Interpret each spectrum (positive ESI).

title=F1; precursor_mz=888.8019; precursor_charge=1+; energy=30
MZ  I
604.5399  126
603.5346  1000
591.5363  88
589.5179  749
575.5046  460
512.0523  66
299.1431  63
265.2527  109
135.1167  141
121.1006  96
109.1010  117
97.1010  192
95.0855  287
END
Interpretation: Level 3: TG 53:3 | C56H102O6 | [M+NH4]+. Retention 1316 s.
Peaks:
603.5346 = C39H71O4+
589.5179 = C38H69O4+
265.2527 = C18H33O+
135.1167 = C10H15+
121.1006 = C9H13+
109.1010 = C8H13+
97.1010 = C7H13+
95.0855 = C7H11+

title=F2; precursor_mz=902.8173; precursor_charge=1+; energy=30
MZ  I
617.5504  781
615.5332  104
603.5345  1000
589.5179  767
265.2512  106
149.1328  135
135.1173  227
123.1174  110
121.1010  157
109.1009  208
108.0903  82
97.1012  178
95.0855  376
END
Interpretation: Level 3: TG 54:3 | C57H104O6 | [M+NH4]+. Retention 1313 s.
Peaks:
617.5504 = C40H73O4+
615.5332 = C40H71O4+
603.5345 = C39H71O4+
589.5179 = C38H69O4+
265.2512 = C18H33O+
149.1328 = C11H17+
135.1173 = C10H15+
123.1174 = C9H15+
121.1010 = C9H13+
109.1009 = C8H13+
97.1012 = C7H13+
95.0855 = C7H11+

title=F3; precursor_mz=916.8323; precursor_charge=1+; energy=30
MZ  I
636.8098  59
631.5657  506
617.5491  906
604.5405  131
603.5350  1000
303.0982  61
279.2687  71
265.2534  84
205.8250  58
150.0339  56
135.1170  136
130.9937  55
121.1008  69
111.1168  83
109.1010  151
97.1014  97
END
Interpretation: Lipid: TG 55:3 (C58H106O6, [M+NH4]+). Sum composition; the individual chains are not resolved. Retention 1310 s.
Peaks:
631.5657 = C41H75O4+
617.5491 = C40H73O4+
603.5350 = C39H71O4+
279.2687 = C19H35O+
135.1170 = C10H15+
121.1008 = C9H13+
111.1168 = C8H15+
109.1010 = C8H13+
97.1014 = C7H13+

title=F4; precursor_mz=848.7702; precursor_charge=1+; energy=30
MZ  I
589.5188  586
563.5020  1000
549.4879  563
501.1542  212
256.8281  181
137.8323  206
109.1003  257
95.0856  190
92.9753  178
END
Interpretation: [M+NH4]+ of TG 50:2, C53H98O6 (rule-based lipid annotation). Retention 1315 s.
Peaks:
589.5188 = C38H69O4+
563.5020 = C36H67O4+
549.4879 = C35H65O4+
109.1003 = C8H13+
95.0856 = C7H11+

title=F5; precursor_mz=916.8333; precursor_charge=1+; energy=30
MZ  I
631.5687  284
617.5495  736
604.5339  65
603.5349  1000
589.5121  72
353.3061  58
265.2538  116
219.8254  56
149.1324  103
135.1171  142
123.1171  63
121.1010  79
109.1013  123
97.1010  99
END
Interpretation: triacylglycerol; TG 55:3; C58H106O6; [M+NH4]+. Retention 1316 s.
Peaks:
617.5495 = C40H73O4+
603.5349 = C39H71O4+
149.1324 = C11H17+
135.1171 = C10H15+
123.1171 = C9H15+
121.1010 = C9H13+
109.1013 = C8H13+
97.1010 = C7H13+

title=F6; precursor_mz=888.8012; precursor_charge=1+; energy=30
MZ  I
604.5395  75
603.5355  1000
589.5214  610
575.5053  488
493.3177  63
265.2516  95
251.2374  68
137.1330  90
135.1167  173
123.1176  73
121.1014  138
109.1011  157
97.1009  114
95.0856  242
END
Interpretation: Level 3: TG 53:3 | C56H102O6 | [M+NH4]+. Sum composition; the individual chains are not resolved. Retention 1310 s.
Peaks:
265.2516 = C18H33O+
251.2374 = C17H31O+
137.1330 = C10H17+
135.1167 = C10H15+
123.1176 = C9H15+
121.1014 = C9H13+
109.1011 = C8H13+
97.1009 = C7H13+
95.0856 = C7H11+

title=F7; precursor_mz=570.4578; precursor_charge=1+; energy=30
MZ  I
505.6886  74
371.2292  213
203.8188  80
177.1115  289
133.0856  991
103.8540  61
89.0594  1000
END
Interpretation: Likely formula C29H60O9 ([M+NH4]+, ion C29H64NO9+). Retention 1316 s.
Peaks:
177.1115 = C8H17O4+
133.0856 = C6H13O3+
89.0594 = C4H9O2+
Possible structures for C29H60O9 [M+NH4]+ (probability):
CCCCCCCCCCCC(C)OCCOCCOCCOCCOCCOCCOCCOCCO: 26%
CCCCCCCCCCCCCOCCOCCOCCOCCOCCOCCOCCOCCO: 14%
CCCCCCCCCCC(CC)OCCOCCOCCOCCOCCOCCOCCOCCO (in silico): 4%
CCCCCCC(CCCCCC)OCCOCCOCCOCCOCCOCCOCCOCCO (in silico): 3%
something else: 53%

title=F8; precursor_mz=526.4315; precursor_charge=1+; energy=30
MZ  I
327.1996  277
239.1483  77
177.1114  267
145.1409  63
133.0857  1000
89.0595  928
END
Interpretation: Likely formula C27H56O8 ([M+NH4]+, ion C27H60NO8+). Retention 1311 s.
Peaks:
239.1483 = C10H23O6+
Possible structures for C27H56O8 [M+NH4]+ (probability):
CCCCCCCCCCCCCOCCOCCOCCOCCOCCOCCOCCO: 19%
CCCCCCCCCCCC(C)OCCOCCOCCOCCOCCOCCOCCO (in silico): 10%
something else: 71%

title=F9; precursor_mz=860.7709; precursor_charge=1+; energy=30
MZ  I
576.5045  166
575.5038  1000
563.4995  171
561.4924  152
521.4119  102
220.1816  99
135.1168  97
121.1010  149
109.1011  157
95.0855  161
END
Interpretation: [M+NH4]+ of TG 51:3, C54H98O6 (rule-based lipid annotation). Retention 1312 s.
Peaks:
575.5038 = C37H67O4+
135.1168 = C10H15+
121.1010 = C9H13+
109.1011 = C8H13+
95.0855 = C7H11+

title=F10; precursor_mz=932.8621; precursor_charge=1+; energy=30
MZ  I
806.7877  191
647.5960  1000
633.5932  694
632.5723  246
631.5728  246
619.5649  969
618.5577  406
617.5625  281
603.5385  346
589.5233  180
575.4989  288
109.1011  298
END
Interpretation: The ion is C59H114NO6+. Retention 1310 s.
Peaks:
806.7877 = C56H102O2+•
647.5960 = C42H79O4+
632.5723 = C41H76O4+•
619.5649 = C40H75O4+
618.5577 = C40H74O4+•
109.1011 = C8H13+

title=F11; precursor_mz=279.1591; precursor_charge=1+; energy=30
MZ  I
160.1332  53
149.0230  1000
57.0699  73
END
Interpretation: The ion is C16H23O4+. Class: Benzene and substituted derivatives. Retention 1317 s.
Peaks:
149.0230 = C8H5O3+
57.0699 = C4H9+
Possible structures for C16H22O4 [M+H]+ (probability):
Dibutyl phthalate, CCCCOC(=O)c1ccccc1C(=O)OCCCC: 32%
Diisobutyl phthalate, CC(C)COC(=O)c1ccccc1C(=O)OCC(C)C: 10%
Octyl hydrogen phthalate, CCCCCCCCOC(=O)c1ccccc1C(=O)O: 7%
something else: 51%

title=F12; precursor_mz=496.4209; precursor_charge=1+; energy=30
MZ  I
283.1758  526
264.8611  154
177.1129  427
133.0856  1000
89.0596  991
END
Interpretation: Likely formula C26H54O7 ([M+NH4]+, ion C26H58NO7+). Retention 1314 s.
Possible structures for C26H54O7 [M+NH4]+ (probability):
3,6,9,12,15,18-Hexaoxadotriacontan-1-ol, CCCCCCCCCCCCCCOCCOCCOCCOCCOCCOCCO: 30%
CCCCCCCCCCCCC(C)OCCOCCOCCOCCOCCOCCO (in silico): 7%
something else: 63%

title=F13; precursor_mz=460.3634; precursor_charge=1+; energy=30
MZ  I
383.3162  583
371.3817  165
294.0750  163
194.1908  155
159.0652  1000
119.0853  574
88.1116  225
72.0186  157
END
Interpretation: The ion is C25H50NO6+. Retention 1313 s.
Peaks:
194.1908 = C13H24N+
159.0652 = C7H11O4+
119.0853 = C9H11+

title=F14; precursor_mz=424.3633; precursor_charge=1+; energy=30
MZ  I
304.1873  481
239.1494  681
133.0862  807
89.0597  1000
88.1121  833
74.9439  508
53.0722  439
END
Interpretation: The ion is C22H50NO6+. Retention 1315 s.
Peaks:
239.1494 = C10H23O6+

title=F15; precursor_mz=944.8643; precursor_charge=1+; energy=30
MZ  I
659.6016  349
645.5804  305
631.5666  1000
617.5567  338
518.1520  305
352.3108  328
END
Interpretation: The ion is C60H114NO6+. Retention 1314 s.
Peaks:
645.5804 = C42H77O4+
631.5666 = C41H75O4+
352.3108 = C26H40+•

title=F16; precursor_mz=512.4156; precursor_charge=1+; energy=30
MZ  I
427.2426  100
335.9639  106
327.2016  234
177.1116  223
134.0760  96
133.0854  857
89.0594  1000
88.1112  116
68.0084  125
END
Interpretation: Likely formula C26H54O8 ([M+NH4]+, ion C26H58NO8+). Retention 1318 s.
Peaks:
327.2016 = C14H31O8+
177.1116 = C8H17O4+
133.0854 = C6H13O3+
89.0594 = C4H9O2+
Possible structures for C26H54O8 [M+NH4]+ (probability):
Dodecylheptaglycol, CCCCCCCCCCCCOCCOCCOCCOCCOCCOCCOCCO: 30%
CCCCCCCCCCC(C)OCCOCCOCCOCCOCCOCCOCCO (in silico): 5%
something else: 65%

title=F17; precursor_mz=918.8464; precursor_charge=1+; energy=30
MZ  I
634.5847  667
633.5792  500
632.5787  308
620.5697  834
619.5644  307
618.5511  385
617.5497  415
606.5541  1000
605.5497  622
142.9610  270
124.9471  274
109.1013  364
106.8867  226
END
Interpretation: Level 3: TG 55:2 | C58H108O6 | [M+NH4]+. Only the total of carbons and double bonds is known. Retention 1318 s.
Peaks:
633.5792 = C41H77O4+
619.5644 = C40H75O4+
617.5497 = C40H73O4+
605.5497 = C39H73O4+
109.1013 = C8H13+

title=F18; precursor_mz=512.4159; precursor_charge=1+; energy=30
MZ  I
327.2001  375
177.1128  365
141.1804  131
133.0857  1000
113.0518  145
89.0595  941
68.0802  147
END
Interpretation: Likely formula C26H54O8 ([M+NH4]+, ion C26H58NO8+). Class: Organooxygen compounds. Retention 1312 s.
Peaks:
327.2001 = C14H31O8+
177.1128 = C8H17O4+
133.0857 = C6H13O3+
89.0595 = C4H9O2+
Possible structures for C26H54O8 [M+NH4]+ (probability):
Dodecylheptaglycol, CCCCCCCCCCCCOCCOCCOCCOCCOCCOCCOCCO: 30%
CCCCCCCCCCC(C)OCCOCCOCCOCCOCCOCCOCCO (in silico): 5%
something else: 65%

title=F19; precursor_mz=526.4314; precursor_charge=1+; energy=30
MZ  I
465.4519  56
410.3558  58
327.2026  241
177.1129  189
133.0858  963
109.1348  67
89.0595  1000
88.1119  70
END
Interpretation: Likely formula C27H56O8 ([M+NH4]+, ion C27H60NO8+). Retention 1317 s.
Possible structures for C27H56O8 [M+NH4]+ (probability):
CCCCCCCCCCCCCOCCOCCOCCOCCOCCOCCOCCO: 19%
CCCCCCCCCCCC(C)OCCOCCOCCOCCOCCOCCOCCO (in silico): 10%
something else: 71%

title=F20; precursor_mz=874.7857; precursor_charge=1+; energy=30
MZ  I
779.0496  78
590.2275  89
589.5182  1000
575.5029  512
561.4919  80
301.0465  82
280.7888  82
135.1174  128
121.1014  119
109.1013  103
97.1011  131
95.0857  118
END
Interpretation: Level 3: TG 52:3 | C55H100O6 | [M+NH4]+. Retention 1310 s.
Peaks:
589.5182 = C38H69O4+
575.5029 = C37H67O4+
135.1174 = C10H15+
121.1014 = C9H13+
109.1013 = C8H13+
97.1011 = C7H13+
95.0857 = C7H11+

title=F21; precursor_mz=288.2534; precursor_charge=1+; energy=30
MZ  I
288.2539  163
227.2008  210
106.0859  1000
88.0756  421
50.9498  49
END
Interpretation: [M+H]+ of C16H33NO3: Lauryl diethanolamide, CCCCCCCCCCCC(=O)N(CCO)CCO, or an isomer much like it. Class: Fatty Acyls. Retention 1314 s.
Peaks:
288.2539 = C16H34NO3+ precursor
227.2008 = C14H27O2+ (C2H7NO lost)
106.0859 = C4H12NO2+
88.0756 = C4H10NO+
Possible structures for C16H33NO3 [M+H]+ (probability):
Lauryl diethanolamide, CCCCCCCCCCCC(=O)N(CCO)CCO: 16%
something else: 84%

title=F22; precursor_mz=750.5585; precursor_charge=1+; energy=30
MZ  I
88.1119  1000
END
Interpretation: No annotation. Retention 1311 s.

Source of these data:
Source: Caenorhabditis elegans
Instrument: Thermo Orbitrap ID-X Tribrid
Medium: NGM plates with OP50, 51 mM NaCl
Material: whole worms (day 1 adults)
Method: positive mode lipidomics, C18
Genotype: wild type
Time: day 1 adult
Sample: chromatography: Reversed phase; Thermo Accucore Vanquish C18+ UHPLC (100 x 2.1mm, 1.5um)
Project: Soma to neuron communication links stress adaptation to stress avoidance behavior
